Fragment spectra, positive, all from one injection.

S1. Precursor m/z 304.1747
67.0546[9%] <C5H7+>
69.0701[6%] <C5H9+>
70.0654[6%]
79.0544[12%] <C6H7+>
81.0700[13%] <C6H9+>
85.0285[23%] <C4H5O2+>
86.0965[14%]
93.0699[15%] <C7H9+>
95.0856[12%] <C7H11+>
105.0698[12%] <C8H9+>
107.0855[100%] <C8H11+>
109.1010[7%] <C8H13+>
110.0715[7%]
119.0852[5%] <C9H11+>
121.1011[22%] <C9H13+>
123.1165[5%] <C9H15+>
124.0758[27%]
131.0856[12%] <C10H11+>
138.0912[6%]
149.0961[87%] <C10H13O+>
167.1067[61%] <C10H15O2+>
173.1286[8%]
180.1019[97%]
181.1053[19%]
185.1172[22%] <C10H17O3+>
227.1277[62%] <C12H19O4+>
256.2275[7%]
293.1324[5%]
Call: The ion is C14H26NO6+. Confidence 0.98. It comes off at 240 s.

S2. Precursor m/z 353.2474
59.0496[52%] <C3H7O+>
81.0699[21%] <C6H9+>
87.0441[15%] <C4H7O2+>
93.0699[11%] <C7H9+>
95.0855[16%] <C7H11+>
105.0699[19%] <C8H9+>
107.0854[9%] <C8H11+>
117.0910[16%] <C6H13O2+>
121.1012[9%] <C9H13+>
131.0856[18%] <C10H11+>
133.1012[9%]
143.0856[12%] <C11H11+>
145.1011[18%] <C11H13+>
157.1012[43%] <C12H13+>
159.1169[17%] <C12H15+>
171.1168[12%] <C13H15+>
183.1166[10%] <C14H15+>
185.1322[10%] <C14H17+>
197.1321[15%] <C15H17+>
211.1484[15%] <C16H19+>
225.1638[11%] <C17H21+>
235.1478[11%] <C18H19+>
252.1864[11%] <C19H24+•>
271.1689[9%] <C18H23O2+>
293.1359[12%]
317.2271[9%] <C24H29+>
335.2362[13%] <C24H31O+>
353.2475[100%] <C24H33O2+ precursor>
Call: The ion is C24H33O2+. Class: Steroids and steroid derivatives. May be an in-source fragment. Confidence 0.99. It comes off at 237 s.

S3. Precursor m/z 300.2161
60.0812[11%] <C3H10N+>
69.0702[11%] <C5H9+>
85.0285[100%] <C4H5O2+>
111.1168[11%] <C8H15+>
139.1117[17%] <C9H15O+>
241.1433[15%] <C13H21O4+>
300.2162[37%] <C16H30NO4+ precursor>
Call: [M+H]+ of CAR 9:1, C16H29NO4 (rule-based lipid annotation). Double-bond position and branching are not determined. It comes off at 233 s.

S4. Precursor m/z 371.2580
81.0699[12%] <C6H9+>
93.0698[12%] <C7H9+>
95.0854[18%] <C7H11+>
105.0698[13%] <C8H9+>
107.0854[13%] <C8H11+>
119.0854[12%] <C9H11+>
121.0646[16%] <C8H9O+>
121.1010[14%] <C9H13+>
131.0854[12%] <C10H11+>
133.1010[15%]
143.0854[11%] <C11H11+>
145.1011[27%] <C11H13+>
147.1167[11%] <C11H15+>
157.1011[26%] <C12H13+>
159.1167[25%] <C12H15+>
171.1167[16%] <C13H15+>
183.1167[14%] <C14H15+>
185.1323[13%] <C14H17+>
197.1323[22%] <C15H17+>
199.1479[11%] <C15H19+>
211.1480[23%] <C16H19+>
225.1637[14%] <C17H21+>
252.1868[12%] <C19H24+•>
317.2260[11%] <C24H29+>
335.2363[23%] <C24H31O+>
353.2475[100%] <C24H33O2+>
354.2510[10%]
371.2578[47%] <C24H35O3+ precursor>
Call: The ion is C24H35O3+. Class: Steroids and steroid derivatives. Confidence 1.00. It comes off at 234 s.

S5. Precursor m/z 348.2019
67.0545[6%] <C5H7+>
79.0543[5%] <C6H7+>
81.0700[13%] <C6H9+>
91.0542[18%] <C7H7+>
93.0698[100%] <C7H9+>
94.0732[4%]
97.0647[18%] <C6H9O+>
105.0698[13%] <C8H9+>
107.0855[13%] <C8H11+>
109.1012[7%] <C8H13+>
133.1011[69%]
151.1117[63%] <C10H15O+>
211.1328[52%] <C12H19O3+>
271.1534[9%] <C14H23O5+>
Call: C16H30NO7+; most likely C16H26O7 as [M+NH4]+. No structure assigned. Confidence 1.00. It comes off at 246 s.

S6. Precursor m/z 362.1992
67.0546[54%] <C5H7+>
69.0702[33%] <C5H9+>
70.0653[46%] <C4H8N+>
79.0544[43%] <C6H7+>
81.0700[100%] <C6H9+>
83.0493[44%] <C5H7O+>
85.0285[52%] <C4H5O2+>
86.0964[58%] <C5H12N+>
88.0393[46%] <C3H6NO2+>
93.0699[77%] <C7H9+>
95.0855[98%] <C7H11+>
99.0440[53%] <C5H7O2+>
105.0698[44%] <C8H9+>
107.0855[64%] <C8H11+>
109.1011[71%] <C8H13+>
119.0856[55%] <C9H11+>
121.1011[77%] <C9H13+>
122.0271[63%] <C3H8NO2S+>
123.0803[34%] <C8H11O+>
124.0755[39%] <C7H10NO+>
163.1481[49%] <C12H19+>
187.1482[60%] <C14H19+>
205.1597[36%]
220.0963[72%]
223.1693[87%] <C14H23O2+>
254.1539[35%] <C17H20NO+>
344.1895[40%] <C17H30NO4S+>
362.1995[53%] <C17H32NO5S+ precursor>
Call: Ion formula probably C17H32NO5S+. Confidence 0.57. It comes off at 226 s.

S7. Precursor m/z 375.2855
74.0061[5%]
84.0808[7%] <C5H10N+>
85.0285[5%] <C4H5O2+>
86.0965[13%] <C5H12N+>
89.0597[6%]
95.0491[8%] <C6H7O+>
110.0600[5%] <C6H8NO+>
121.0647[10%] <C8H9O+>
178.1226[25%] <C11H16NO+>
195.1492[6%] <C11H19N2O+>
212.2008[5%] <C13H26NO+>
229.2274[6%] <C13H29N2O+>
321.2533[100%] <C19H33N2O2+>
322.2565[9%]
Call: Best formula C19H38N2O5 as [M+H]+; not identified further. It comes off at 230 s.

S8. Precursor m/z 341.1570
67.0545[4%] <C5H7+>
69.0701[5%] <C5H9+>
79.0543[11%] <C6H7+>
81.0699[5%] <C6H9+>
83.0104[5%] <C2H4NaO2+>
83.0492[12%] <C5H7O+>
85.0648[3%] <C5H9O+>
93.0698[22%] <C7H9+>
95.0854[67%] <C7H11+>
109.1011[6%] <C8H13+>
121.1011[19%] <C9H13+>
139.1116[15%] <C9H15O+>
167.0678[4%] <C7H12NaO3+>
199.1325[4%] <C11H19O3+>
221.1148[7%] <C11H18NaO3+>
281.1353[39%] <C13H22NaO5+>
282.1385[3%]
341.1571[100%] <C15H26NaO7+ precursor>
Call: C15H26NaO7+; most likely C15H26O7 as [M+Na]+. No structure assigned. Confidence 0.99. It comes off at 234 s.

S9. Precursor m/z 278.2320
58.0655[4%] <C3H8N+>
74.0603[2%] <C3H8NO+>
86.0601[4%] <C4H8NO+>
88.0757[6%] <C4H10NO+>
104.0705[4%] <C4H10NO2+>
132.1017[2%] <C6H14NO2+>
162.1125[2%] <C7H16NO3+>
166.1074[4%] <C6H16NO4+>
186.1852[34%] <C11H24NO+>
187.1887[2%]
230.2113[13%] <C13H28NO2+>
259.2093[2%]
260.2222[2%] <C14H30NO3+>
278.2321[100%] <C14H32NO4+ precursor>
Call: The ion is C14H32NO4+. Class: Organonitrogen compounds. Confidence 0.97. It comes off at 227 s.

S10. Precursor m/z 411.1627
67.0546[5%] <C5H7+>
73.0287[14%] <C3H5O2+>
79.0544[7%] <C6H7+>
81.0700[4%] <C6H9+>
87.0441[5%] <C4H7O2+>
89.0597[28%] <C4H9O2+>
91.0542[8%] <C7H7+>
93.0700[7%] <C7H9+>
95.0491[14%] <C6H7O+>
95.0853[6%] <C7H11+>
105.0697[8%] <C8H9+>
107.0855[22%] <C8H11+>
109.1011[4%] <C8H13+>
115.0754[7%] <C6H11O2+>
121.1009[4%] <C9H13+>
131.0856[44%] <C10H11+>
133.0856[10%]
149.0961[43%] <C10H13O+>
152.0596[5%]
157.1224[12%] <C9H17O2+>
199.1329[14%] <C11H19O3+>
231.0994[11%] <C12H16NaO3+>
291.1200[45%] <C14H20NaO5+>
291.1539[4%]
351.1415[76%] <C16H24NaO7+>
351.1787[8%]
352.1446[6%]
411.1608[100%] <C18H28NaO9+ precursor>
Call: C18H28NaO9+; most likely C18H28O9 as [M+Na]+. No structure assigned. Confidence 0.95. It comes off at 241 s.
Structure candidates for C18H28O9 [M+Na]+, most likely first: CC(=O)OCC(OC(C)=O)C1(C)CCC(C(C)(COC(C)=O)OC(C)=O)O1 (0.09) | CC(=O)OCC(C)C(OC(C)=O)C1OC(OC(C)=O)CC(OC(C)=O)C1C (0.03) | none of these (0.88)

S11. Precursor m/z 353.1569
81.0700[6%] <C6H9+>
85.0285[3%] <C4H5O2+>
91.0542[6%] <C7H7+>
93.0698[31%] <C7H9+>
97.0648[3%] <C6H9O+>
105.0698[5%] <C8H9+>
107.0854[5%] <C8H11+>
109.1012[2%] <C8H13+>
133.1011[18%]
151.1117[11%] <C10H15O+>
157.1013[3%] <C12H13+>
211.1323[5%] <C12H19O3+>
233.1148[11%] <C12H18NaO3+>
293.1353[57%] <C14H22NaO5+>
294.1390[5%]
353.1570[100%] <C16H26NaO7+ precursor>
Call: C16H26NaO7+; most likely C16H26O7 as [M+Na]+. No structure assigned. Confidence 0.95. It comes off at 245 s.

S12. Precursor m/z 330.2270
60.0812[11%] <C3H10N+>
85.0285[100%] <C4H5O2+>
109.1011[4%] <C8H13+>
144.1018[6%] <C7H14NO2+>
145.0495[20%] <C6H9O4+>
330.2271[50%] <C17H32NO5+ precursor>
Call: Fragments are those of a acylcarnitine. Mass fits CAR 10:1;O, C17H31NO5, as [M+H]+. Only the carbons, unsaturation and extra oxygens of the chain are known. It comes off at 234 s.

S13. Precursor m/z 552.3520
71.0495[15%] <C4H7O+>
73.0287[23%] <C3H5O2+>
81.0699[26%] <C6H9+>
87.0441[38%] <C4H7O2+>
89.0597[100%]
93.0697[17%] <C7H9+>
95.0855[19%] <C7H11+>
102.0549[34%] <C4H8NO2+>
105.0698[19%] <C8H9+>
107.0852[20%] <C8H11+>
109.1013[15%] <C8H13+>
133.0859[50%]
133.1008[17%]
156.0654[38%] <C7H10NO3+>
157.1013[15%] <C12H13+>
159.1168[25%] <C12H15+>
162.0760[76%] <C6H12NO4+>
177.1120[21%]
209.1325[27%] <C16H17+>
213.1636[22%] <C16H21+>
227.1440[16%]
227.1798[18%] <C17H23+>
319.2417[51%]
337.2523[67%]
438.2997[69%] <C28H40NO3+>
455.3164[15%] <C29H43O4+>
456.3122[16%] <C28H42NO4+>
498.3206[59%] <C30H44NO5+>
Call: C30H50NO8+; most likely C30H49NO8 as [M+H]+. No structure assigned. Class: Steroids and steroid derivatives. Confidence 0.94. It comes off at 246 s.
Structure candidates for C30H49NO8 [M+H]+, most likely first: CC(=O)OC(C)C(NC(=O)CCC(C)C1CCC2C3C(O)CC4CC(O)CCC4(C)C3CC(O)C12C)C(=O)O (in silico) (0.21) | none of these (0.79)

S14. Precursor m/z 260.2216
70.0654[5%] <C4H8N+>
87.0441[100%] <C4H7O2+>
88.0757[12%] <C4H10NO+>
102.0913[9%] <C5H12NO+>
174.1852[6%] <C10H24NO+>
200.2008[67%] <C12H26NO+>
260.2217[93%] <C14H30NO3+ precursor>
Call: C14H30NO3+; most likely C14H29NO3 as [M+H]+. No structure assigned. Confidence 0.90. It comes off at 240 s.
Structure candidates for C14H29NO3 [M+H]+, most likely first: CCCCCCCCN(CCO)CCOC(C)=O (in silico) (0.15) | none of these (0.85)

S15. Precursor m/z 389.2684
81.0700[9%]
89.0597[9%]
93.0699[8%]
95.0855[13%] <C7H11+>
105.0697[8%] <C8H9+>
107.0854[10%] <C8H11+>
121.1010[9%]
133.1011[9%]
143.0854[9%] <C11H11+>
145.1010[17%] <C11H13+>
147.1167[9%] <C11H15+>
157.1011[20%] <C12H13+>
159.1167[19%] <C12H15+>
171.1167[10%] <C13H15+>
183.1167[10%] <C14H15+>
185.1324[8%] <C14H17+>
197.1323[19%] <C15H17+>
199.1479[9%] <C15H19+>
209.1324[8%] <C16H17+>
211.1480[19%] <C16H19+>
225.1637[13%] <C17H21+>
235.1479[10%]
271.1693[8%] <C18H23O2+>
317.2261[15%] <C24H29+>
335.2365[30%] <C24H31O+>
353.2475[100%] <C24H33O2+>
354.2507[13%]
371.2582[62%] <C24H35O3+>
Call: [M+H-2H2O]+ of 3alpha,6beta,7beta,12alpha-Tetrahydroxy-5beta-cholan-24-oic Acid (C24H40O6); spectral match. CC(CCC(=O)O)C1CCC2C3C(O)C(O)C4CC(O)CCC4(C)C3CC(O)C12C The spectrum does not separate it from 1beta-Hydroxycholic acid (CC(CCC(=O)O)C1CCC2C3C(O)CC4CC(O)CC(O)C4(C)C3CC(O)C12C). Belongs to Lipids and lipid-like molecules > Steroids and steroid derivatives. It comes off at 236 s.

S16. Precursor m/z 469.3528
59.0496[44%] <C3H7O+>
69.0702[63%] <C5H9+>
81.0700[43%] <C6H9+>
89.0597[40%]
93.0699[22%] <C7H9+>
95.0855[38%] <C7H11+>
97.0647[30%] <C6H9O+>
105.0698[22%] <C8H9+>
107.0855[33%] <C8H11+>
109.1013[29%] <C8H13+>
115.0754[100%] <C6H11O2+>
117.0910[27%] <C6H13O2+>
119.0855[22%] <C9H11+>
121.1012[22%] <C9H13+>
135.1167[21%] <C10H15+>
145.1013[31%] <C11H13+>
147.1167[22%] <C11H15+>
159.1169[28%] <C12H15+>
199.1481[20%] <C15H19+>
253.1949[79%] <C19H25+>
255.2104[98%] <C19H27+>
271.2054[71%]
283.2407[23%]
301.1537[60%]
371.2576[46%] <C24H35O3+>
379.2994[63%] <C27H39O+>
397.3096[40%] <C27H41O2+>
415.3195[26%] <C27H43O3+>
Call: C27H49O6+; most likely C27H48O6 as [M+H]+. No structure assigned. Class: Steroids and steroid derivatives. Confidence 0.96. It comes off at 250 s.

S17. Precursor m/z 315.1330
124.0757[4%] <C7H10NO+>
152.0709[4%] <C8H10NO2+>
210.0913[21%] <C14H12NO+>
212.0936[7%]
213.1022[4%] <C13H13N2O+>
224.1073[11%] <C15H14NO+>
227.1180[100%] <C14H15N2O+>
228.1211[6%]
240.0889[5%]
241.1334[7%] <C15H17N2O+>
252.1016[8%] <C16H14NO2+>
253.1329[16%] <C16H17N2O+>
254.1057[5%]
255.1126[62%] <C15H15N2O2+>
269.1281[56%] <C16H17N2O2+>
270.1106[16%]
272.1153[17%] <C15H16N2O3+•>
287.1385[47%] <C16H19N2O3+>
297.1226[44%] <C17H17N2O3+>
315.1316[14%] <C17H19N2O4+ precursor>
Call: C17H19N2O4+; most likely C17H18N2O4 as [M+H]+. No structure assigned. Class: Tetrapyrroles and derivatives. Confidence 0.96. It comes off at 249 s.
Structure candidates for C17H18N2O4 [M+H]+, most likely first: C=CC1=C(C)C(=O)NC1=Cc1[nH]c(C=O)c(CCC(=O)O)c1C (0.18) | C=CC1=C(C)C(=Cc2[nH]c(C=O)c(CCC(=O)O)c2C)NC1=O (0.09) | none of these (0.73)

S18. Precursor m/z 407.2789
81.0699[8%] <C6H9+>
89.0598[8%]
93.0699[7%] <C7H9+>
95.0854[11%] <C7H11+>
105.0698[8%] <C8H9+>
107.0854[8%] <C8H11+>
109.1010[11%] <C8H13+>
121.1011[10%] <C9H13+>
131.0857[7%] <C10H11+>
133.1012[10%]
135.1167[7%] <C10H15+>
145.1011[13%] <C11H13+>
147.1169[13%] <C11H15+>
157.1011[24%] <C12H13+>
159.1169[19%] <C12H15+>
161.1325[13%] <C12H17+>
173.1322[7%] <C13H17+>
197.1324[9%] <C15H17+>
199.1480[7%] <C15H19+>
203.1064[9%]
211.1483[11%] <C16H19+>
307.2412[33%] <C23H31+>
317.2253[8%] <C24H29+>
325.2521[19%] <C23H33O+>
335.2365[25%] <C24H31O+>
353.2476[100%] <C24H33O2+>
354.2509[12%]
371.2584[33%] <C24H35O3+>
Call: [M+H]+ of C24H38O5. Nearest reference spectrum 3-alpha-7-beta-12-keto, CC(CCC(=O)O)C1CCC2C3C(O)CC4CC(O)CCC4(C)C3CC(=O)C12C; the fit is partial, so an isomer is as likely. Class: Lipids and lipid-like molecules > Steroids and steroid derivatives. It comes off at 236 s.

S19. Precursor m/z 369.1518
79.0544[3%] <C6H7+>
81.0699[2%] <C6H9+>
85.0285[2%] <C4H5O2+>
93.0700[3%] <C7H9+>
95.0853[2%] <C7H11+>
101.0597[7%] <C5H9O2+>
105.0699[4%] <C8H9+>
107.0855[27%] <C8H11+>
121.1011[5%] <C9H13+>
131.0855[3%] <C10H11+>
149.0961[23%] <C10H13O+>
167.1066[6%] <C10H15O2+>
189.0886[14%] <C10H14NaO2+>
227.1272[3%] <C12H19O4+>
249.1096[44%] <C12H18NaO4+>
250.1129[3%]
309.1301[49%] <C14H22NaO6+>
310.1334[3%]
369.1520[100%] <C16H26NaO8+ precursor>
Call: C16H26NaO8+; most likely C16H26O8 as [M+Na]+. No structure assigned. Confidence 0.96. It comes off at 247 s.

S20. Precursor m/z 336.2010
55.0547[7%] <C4H7+>
67.0545[8%] <C5H7+>
69.0702[14%] <C5H9+>
70.0654[5%]
79.0544[18%] <C6H7+>
81.0700[12%] <C6H9+>
83.0492[22%] <C5H7O+>
93.0699[40%] <C7H9+>
95.0855[100%] <C7H11+>
109.1012[10%] <C8H13+>
121.1011[39%] <C9H13+>
139.1117[32%] <C9H15O+>
195.1378[4%] <C12H19O2+>
199.1327[15%] <C11H19O3+>
259.1535[6%] <C13H23O5+>
Call: C15H30NO7+; most likely C15H26O7 as [M+NH4]+. No structure assigned. Confidence 0.97. It comes off at 235 s.

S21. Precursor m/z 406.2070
79.0544[7%] <C6H7+>
105.0698[5%] <C8H9+>
107.0855[17%] <C8H11+>
131.0855[11%] <C10H11+>
149.0961[100%] <C10H13O+>
150.0995[4%]
167.1066[7%] <C10H15O2+>
209.1170[15%] <C12H17O3+>
269.1379[9%] <C14H21O5+>
301.1541[13%]
302.1574[5%]
335.2366[7%]
353.2477[20%]
371.2580[10%]
Call: C18H32NO9+; most likely C18H28O9 as [M+NH4]+. No structure assigned. Confidence 0.99. It comes off at 249 s.

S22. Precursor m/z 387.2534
89.0597[30%]
93.0698[18%] <C7H9+>
95.0855[25%] <C7H11+>
97.0648[20%] <C6H9O+>
99.0440[49%] <C5H7O2+>
107.0854[19%] <C8H11+>
119.0854[23%] <C9H11+>
133.1011[33%]
145.1010[25%] <C11H13+>
147.1167[26%] <C11H15+>
157.1012[24%] <C12H13+>
159.1169[20%] <C12H15+>
171.1168[24%] <C13H15+>
173.0961[30%] <C12H13O+>
173.1324[31%] <C13H17+>
185.1323[21%] <C14H17+>
187.1116[21%] <C13H15O+>
191.1065[25%] <C12H15O2+>
209.1326[27%] <C16H17+>
213.1636[65%] <C16H21+>
227.1431[27%] <C16H19O+>
273.1848[26%] <C18H25O2+>
286.1921[43%] <C19H26O2+•>
287.1998[23%] <C19H27O2+>
333.2209[67%] <C24H29O+>
351.2318[98%] <C24H31O2+>
369.2425[44%] <C24H33O3+>
387.2536[100%] <C24H35O4+ precursor>
Call: The ion is C24H35O4+. Class: Steroids and steroid derivatives. Confidence 0.98. It comes off at 245 s.

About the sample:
Source: Homo sapiens
Instrument: Q Exactive
Study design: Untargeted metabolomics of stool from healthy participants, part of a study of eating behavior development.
Clinical group: healthy
Material: stool
Method: C18 RP-UHPLC, Q Exactive, positive mode
Extract: ethanol-water (9:1)
Data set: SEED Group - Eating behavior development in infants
